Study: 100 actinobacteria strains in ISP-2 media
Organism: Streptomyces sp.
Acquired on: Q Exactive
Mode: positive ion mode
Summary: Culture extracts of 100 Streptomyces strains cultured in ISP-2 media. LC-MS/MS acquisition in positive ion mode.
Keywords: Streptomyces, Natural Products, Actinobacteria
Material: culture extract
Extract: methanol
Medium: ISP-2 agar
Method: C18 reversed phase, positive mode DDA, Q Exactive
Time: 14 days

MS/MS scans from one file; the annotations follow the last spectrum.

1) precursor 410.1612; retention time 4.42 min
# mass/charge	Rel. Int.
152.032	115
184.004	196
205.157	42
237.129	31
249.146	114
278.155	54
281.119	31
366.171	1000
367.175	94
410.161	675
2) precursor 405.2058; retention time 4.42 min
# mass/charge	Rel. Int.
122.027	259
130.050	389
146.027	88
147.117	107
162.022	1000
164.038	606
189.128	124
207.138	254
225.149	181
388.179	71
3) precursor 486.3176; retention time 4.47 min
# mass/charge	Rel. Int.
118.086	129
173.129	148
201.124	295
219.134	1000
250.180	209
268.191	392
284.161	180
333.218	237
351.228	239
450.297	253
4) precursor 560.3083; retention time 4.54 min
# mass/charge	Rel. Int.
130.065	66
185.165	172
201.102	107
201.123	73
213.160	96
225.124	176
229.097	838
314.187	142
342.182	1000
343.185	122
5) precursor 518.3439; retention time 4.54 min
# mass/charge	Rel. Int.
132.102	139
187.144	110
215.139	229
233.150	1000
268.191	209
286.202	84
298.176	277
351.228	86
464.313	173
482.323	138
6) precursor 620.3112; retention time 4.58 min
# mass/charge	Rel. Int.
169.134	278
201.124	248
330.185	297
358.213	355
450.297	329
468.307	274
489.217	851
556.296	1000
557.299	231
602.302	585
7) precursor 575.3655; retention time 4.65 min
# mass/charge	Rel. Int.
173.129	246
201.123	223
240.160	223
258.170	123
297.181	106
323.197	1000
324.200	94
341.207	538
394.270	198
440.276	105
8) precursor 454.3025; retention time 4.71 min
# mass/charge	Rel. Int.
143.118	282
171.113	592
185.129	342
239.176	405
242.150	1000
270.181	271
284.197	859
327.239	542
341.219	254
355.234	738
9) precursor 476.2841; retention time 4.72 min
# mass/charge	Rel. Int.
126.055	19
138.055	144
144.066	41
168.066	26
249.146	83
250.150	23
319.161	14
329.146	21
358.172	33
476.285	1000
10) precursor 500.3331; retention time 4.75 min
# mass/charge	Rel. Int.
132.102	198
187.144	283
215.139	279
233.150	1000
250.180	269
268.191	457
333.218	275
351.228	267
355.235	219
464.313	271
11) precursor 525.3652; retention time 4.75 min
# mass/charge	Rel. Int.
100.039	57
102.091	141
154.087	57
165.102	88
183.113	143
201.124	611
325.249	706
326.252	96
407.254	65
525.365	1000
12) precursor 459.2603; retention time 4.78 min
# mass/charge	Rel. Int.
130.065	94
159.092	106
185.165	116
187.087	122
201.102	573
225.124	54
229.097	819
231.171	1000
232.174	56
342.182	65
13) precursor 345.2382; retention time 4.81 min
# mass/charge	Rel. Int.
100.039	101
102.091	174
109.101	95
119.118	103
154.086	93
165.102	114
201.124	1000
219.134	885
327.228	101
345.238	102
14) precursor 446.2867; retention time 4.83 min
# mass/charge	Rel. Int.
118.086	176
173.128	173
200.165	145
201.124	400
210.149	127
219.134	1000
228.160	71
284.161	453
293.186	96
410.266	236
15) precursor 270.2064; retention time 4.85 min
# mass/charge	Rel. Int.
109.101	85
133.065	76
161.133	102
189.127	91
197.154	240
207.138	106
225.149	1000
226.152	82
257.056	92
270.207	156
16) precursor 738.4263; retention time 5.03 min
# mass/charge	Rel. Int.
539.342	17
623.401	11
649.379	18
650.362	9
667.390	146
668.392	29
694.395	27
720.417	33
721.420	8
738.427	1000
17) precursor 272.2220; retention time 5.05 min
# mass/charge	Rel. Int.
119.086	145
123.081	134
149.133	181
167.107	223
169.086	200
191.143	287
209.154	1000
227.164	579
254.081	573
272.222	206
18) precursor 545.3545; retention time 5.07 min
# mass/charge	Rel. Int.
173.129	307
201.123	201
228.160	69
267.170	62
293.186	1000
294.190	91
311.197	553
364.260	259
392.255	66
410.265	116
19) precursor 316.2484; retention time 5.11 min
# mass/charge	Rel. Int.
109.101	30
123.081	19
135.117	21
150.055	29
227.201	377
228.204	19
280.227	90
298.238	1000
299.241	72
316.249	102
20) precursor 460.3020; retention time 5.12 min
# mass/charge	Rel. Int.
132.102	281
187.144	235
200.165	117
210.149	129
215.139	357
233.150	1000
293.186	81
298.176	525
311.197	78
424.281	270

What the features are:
1 (410.1612): Composition C18H29NNaO6S+; not identified further. Class: Carboxylic acids and derivatives. This ion alone may not settle the call.
Peaks: 152.032 = C5H7NNaO3+; 184.004 = C5H7NNaO3S+; 205.157 = C12H22NaO+; 249.146 = C13H22NaO3+ (loss of C5H7NO3S); 278.155 = C14H25NNaOS+ (loss of C4H4O5); 366.171 = C17H29NNaO4S+ (loss of CO2); 410.161 = precursor
2 (405.2058): C18H33N2O6S+; most likely C18H29NO6S as [M+NH4]+. No structure assigned. Class: Carboxylic acids and derivatives.
Peaks: 122.027 = C3H8NO2S+; 130.050 = C5H8NO3+; 146.027 = C5H8NO2S+; 147.117 = C11H15+; 162.022 = C5H8NO3S+; 164.038 = C5H10NO3S+; 189.128 = C13H17O+; 207.138 = C13H19O2+ (loss of C5H14N2O4S); 225.149 = C13H21O3+ (loss of C5H12N2O3S); 388.179 = C18H30NO6S+ (loss of NH3)
3 (486.3176): C24H44N3O7+; most likely C24H43N3O7 as [M+H]+. No structure assigned.
Peaks: 118.086 = C5H12NO2+; 173.129 = C8H17N2O2+; 219.134 = C9H19N2O4+; 250.180 = C15H24NO2+; 268.191 = C15H26NO3+; 284.161 = C13H22N3O4+; 351.228 = C19H31N2O4+ (loss of C5H13NO3); 450.297 = C24H40N3O5+ (loss of 2 H2O)
4 (560.3083): C28H42N5O7+; most likely C28H41N5O7 as [M+H]+. No structure assigned.
Peaks: 130.065 = C9H8N+; 185.165 = C10H21N2O+; 201.102 = C12H13N2O+; 213.160 = C11H21N2O2+; 225.124 = C11H17N2O3+; 229.097 = C13H13N2O2+; 314.187 = C18H24N3O2+; 342.182 = C19H24N3O3+
5 (518.3439): C25H48N3O8+; most likely C25H47N3O8 as [M+H]+. No structure assigned.
Peaks: 132.102 = C6H14NO2+; 187.144 = C9H19N2O2+; 215.139 = C10H19N2O3+; 233.150 = C10H21N2O4+; 268.191 = C15H26NO3+; 286.202 = C15H28NO4+; 298.176 = C14H24N3O4+; 464.313 = C25H42N3O5+ (loss of 3 H2O); 482.323 = C25H44N3O6+ (loss of 2 H2O)
6 (620.3112): Level 4: C35H42FN3O6 | [M+H]+.
Peaks: 169.134 = C9H17N2O+; 556.296 = C34H39FN3O3+ (loss of CH2O2 + H2O); 602.302 = C35H41FN3O5+ (loss of H2O)
7 (575.3655): C27H51N4O9+; most likely C27H50N4O9 as [M+H]+. No structure assigned.
Peaks: 173.129 = C8H17N2O2+; 240.160 = C13H22NO3+; 258.170 = C13H24NO4+; 297.181 = C15H25N2O4+; 323.197 = C17H27N2O4+; 341.207 = C17H29N2O5+; 394.270 = C21H36N3O4+ (loss of C6H15NO5); 440.276 = C22H38N3O6+ (loss of C5H13NO3)
8 (454.3025): C22H40N5O5+; most likely C22H39N5O5 as [M+H]+. No structure assigned.
Peaks: 143.118 = C7H15N2O+; 171.113 = C8H15N2O2+; 185.129 = C9H17N2O2+; 239.176 = C13H23N2O2+; 242.150 = C11H20N3O3+; 270.181 = C13H24N3O3+ (loss of C9H16N2O2); 284.197 = C14H26N3O3+ (loss of C8H14N2O2); 327.239 = C16H31N4O3+ (loss of C6H9NO2); 341.219 = C16H29N4O4+ (loss of C6H11NO); 355.234 = C17H31N4O4+ (loss of C5H9NO)
9 (476.2841): C22H39N5NaO5+; most likely C22H39N5O5 as [M+Na]+. No structure assigned. Class: Carboxylic acids and derivatives. This ion alone may not settle the call.
Peaks: 126.055 = C6H8NO2+; 138.055 = C7H8NO2+; 144.066 = C6H10NO3+; 168.066 = C8H10NO3+; 249.146 = C13H22NaO3+; 329.146 = C16H22N2NaO4+ (loss of C6H17N3O); 358.172 = C17H25N3NaO4+ (loss of C5H14N2O); 476.285 = precursor
10 (500.3331): C25H46N3O7+; most likely C25H45N3O7 as [M+H]+. No structure assigned.
Peaks: 132.102 = C6H14NO2+; 187.144 = C9H19N2O2+; 215.139 = C10H19N2O3+; 233.150 = C10H21N2O4+; 250.180 = C15H24NO2+; 268.191 = C15H26NO3+; 351.228 = C19H31N2O4+ (loss of C6H15NO3); 355.235 = C19H33NO5+•; 464.313 = C25H42N3O5+ (loss of 2 H2O)
11 (525.3652): C27H49N4O6+; most likely C27H48N4O6 as [M+H]+. No structure assigned.
Peaks: 100.039 = C4H6NO2+; 102.091 = C5H12NO+; 154.087 = C8H12NO2+; 165.102 = C9H13N2O+; 183.113 = C9H15N2O2+; 325.249 = C18H33N2O3+; 407.254 = C22H35N2O5+ (loss of C5H14N2O); 525.365 = precursor
12 (459.2603): C24H35N4O5+; most likely C24H34N4O5 as [M+H]+. No structure assigned. Class: Carboxylic acids and derivatives.
Possible structures for C24H34N4O5 [M+H]+ (probability): 13% CC(=O)NC(Cc1c[nH]c2ccccc12)C(=O)NC(CC(C)C)C(=O)NC(C(=O)O)C(C)C (in silico); 87% none of these
Peaks: 130.065 = C9H8N+; 159.092 = C10H11N2+; 185.165 = C10H21N2O+; 187.087 = C11H11N2O+; 201.102 = C12H13N2O+; 225.124 = C11H17N2O3+; 229.097 = C13H13N2O2+; 231.171 = C11H23N2O3+; 342.182 = C19H24N3O3+ (loss of C5H11NO2)
13 (345.2382): C17H33N2O5+; most likely C17H32N2O5 as [M+H]+. No structure assigned. Class: Fatty Acyls.
Possible structures for C17H32N2O5 [M+H]+ (probability): 8% CC(C)CCCCC(=O)N(O)CCCCCNC(=O)CCC(=O)O (in silico); 3% CCCCCCCC(=O)N(O)CCCCCNC(=O)CCC(=O)O (in silico); 89% none of these
Peaks: 100.039 = C4H6NO2+; 102.091 = C5H12NO+; 109.101 = C8H13+; 119.118 = C5H15N2O+; 154.086 = C8H12NO2+ (loss of C9H21NO3); 165.102 = C9H13N2O+ (loss of C8H20O4); 219.134 = C9H19N2O4+ (loss of C8H14O); 327.228 = C17H31N2O4+ (loss of H2O); 345.238 = precursor
14 (446.2867): C21H40N3O7+; most likely C21H39N3O7 as [M+H]+. No structure assigned. Class: Carboxylic acids and derivatives.
Possible structures for C21H39N3O7 [M+H]+ (probability): 16% CCCCCCCC(=O)NC(C(=O)NC(C(=O)NC(C(=O)O)C(C)C)C(C)O)C(C)O (in silico); 84% none of these
Peaks: 118.086 = C5H12NO2+; 173.128 = C8H17N2O2+; 200.165 = C11H22NO2+; 210.149 = C12H20NO2+; 219.134 = C9H19N2O4+; 228.160 = C12H22NO3+; 284.161 = C13H22N3O4+ (loss of C8H18O3); 410.266 = C21H36N3O5+ (loss of 2 H2O)
15 (270.2064): Composition C15H28NO3+; not identified further.
Peaks: 109.101 = C8H13+ (loss of C7H15NO3); 133.065 = C9H9O+ (loss of C6H19NO2); 161.133 = C12H17+ (loss of C3H11NO3); 189.127 = C13H17O+ (loss of C2H11NO2); 197.154 = C12H21O2+ (loss of C3H7NO); 207.138 = C13H19O2+ (loss of C2H9NO); 225.149 = C13H21O3+ (loss of C2H7N); 270.207 = precursor
16 (738.4263): Level 4: C46H55F3N3O2+.
Peaks: 649.379 = C43H48F3N2+ (loss of C3H7NO2); 650.362 = C43H47F3NO+ (loss of C3H8N2O); 694.395 = C44H51F3N3O+ (loss of C2H4O); 720.417 = C46H53F3N3O+ (loss of H2O); 738.427 = precursor
17 (272.2220): C15H30NO3+; most likely C15H26O3 as [M+NH4]+. No structure assigned.
Peaks: 119.086 = C9H11+ (loss of C6H19NO3); 123.081 = C8H11O+ (loss of C7H19NO2); 149.133 = C11H17+ (loss of C4H13NO3); 191.143 = C13H19O+ (loss of C2H11NO2); 209.154 = C13H21O2+ (loss of C2H9NO); 227.164 = C13H23O3+ (loss of C2H7N); 272.222 = precursor
18 (545.3545): C26H49N4O8+; most likely C26H48N4O8 as [M+H]+. No structure assigned.
Possible structures for C26H48N4O8 [M+H]+ (probability): 12% CCCCCCCC(=O)NC(C(=O)NC(C(=O)NC(C(=O)NC(C(=O)O)C(C)C)C(C)C)C(C)O)C(C)O (in silico); 88% none of these
Peaks: 173.129 = C8H17N2O2+; 228.160 = C12H22NO3+; 267.170 = C14H23N2O3+; 293.186 = C16H25N2O3+; 311.197 = C16H27N2O4+; 364.260 = C20H34N3O3+ (loss of C6H15NO5); 410.265 = C21H36N3O5+ (loss of C5H13NO3)
19 (316.2484): Composition C17H34NO4+; not identified further.
Peaks: 227.201 = C14H27O2+ (loss of C3H7NO2); 280.227 = C17H30NO2+ (loss of 2 H2O); 298.238 = C17H32NO3+ (loss of H2O); 316.249 = precursor
20 (460.3020): C22H42N3O7+; most likely C22H41N3O7 as [M+H]+. No structure assigned.
Peaks: 132.102 = C6H14NO2+; 187.144 = C9H19N2O2+; 200.165 = C11H22NO2+; 210.149 = C12H20NO2+; 215.139 = C10H19N2O3+; 233.150 = C10H21N2O4+; 298.176 = C14H24N3O4+ (loss of C8H18O3); 311.197 = C16H27N2O4+ (loss of C6H15NO3); 424.281 = C22H38N3O5+ (loss of 2 H2O)
